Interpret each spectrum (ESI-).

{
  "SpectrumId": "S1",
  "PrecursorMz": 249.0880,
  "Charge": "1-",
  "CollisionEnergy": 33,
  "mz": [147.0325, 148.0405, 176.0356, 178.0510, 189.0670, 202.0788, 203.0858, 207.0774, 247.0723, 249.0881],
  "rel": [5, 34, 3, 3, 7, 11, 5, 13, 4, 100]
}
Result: Ion formula C12H13N2O4-; adduct and structure open. Eluted at 1.7 min.

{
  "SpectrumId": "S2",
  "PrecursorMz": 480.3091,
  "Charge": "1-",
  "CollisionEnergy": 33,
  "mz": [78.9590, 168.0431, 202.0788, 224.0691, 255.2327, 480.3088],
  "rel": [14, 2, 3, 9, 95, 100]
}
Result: Ion formula C23H47NO7P-; adduct and structure open. Eluted at 3.9 min.

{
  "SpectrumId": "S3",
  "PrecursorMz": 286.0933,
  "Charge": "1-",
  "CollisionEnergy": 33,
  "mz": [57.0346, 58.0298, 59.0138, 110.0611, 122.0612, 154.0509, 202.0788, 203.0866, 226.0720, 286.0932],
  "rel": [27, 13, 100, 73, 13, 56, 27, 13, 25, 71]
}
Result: Ion formula C12H16NO7-; adduct and structure open. Eluted at 3.5 min.

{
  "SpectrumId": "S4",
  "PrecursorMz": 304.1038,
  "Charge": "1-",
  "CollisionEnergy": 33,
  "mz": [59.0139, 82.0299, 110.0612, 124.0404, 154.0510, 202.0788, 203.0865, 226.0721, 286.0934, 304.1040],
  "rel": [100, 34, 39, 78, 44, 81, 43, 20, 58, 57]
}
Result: Ion formula C12H18NO8-; adduct and structure open. This ion alone may not settle the call. Eluted at 3.5 min.

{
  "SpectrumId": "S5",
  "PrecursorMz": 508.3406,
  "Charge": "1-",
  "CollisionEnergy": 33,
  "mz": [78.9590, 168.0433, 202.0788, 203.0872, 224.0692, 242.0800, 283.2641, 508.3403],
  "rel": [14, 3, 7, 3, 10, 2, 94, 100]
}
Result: Ion formula C25H51NO7P-; adduct and structure open. Eluted at 3.9 min.

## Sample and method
Acquired on: Thermo Orbitrap Exploris 120
Preparation in this study: 25 mg colon homogenized in cold 80% methanol, dried, reconstituted; HILIC (BEH Amide) LC on Orbitrap Exploris 120, negative ESI, m/z 70-1050; pooled QC injected every 10 runs.
Run type: pooled QC
This injection: chromatography: HILIC; ACQUITY UPLC BEH Amide (150 x 2.1 mm, 1.7 μm); material: Colon
Project: The colon tissues from TIGARf/f mice,DSS-induced TIGARf/f mice,TIGARf/fVil1-Cre mice and DSS-induced TIGARf/fVil1-Cre mice
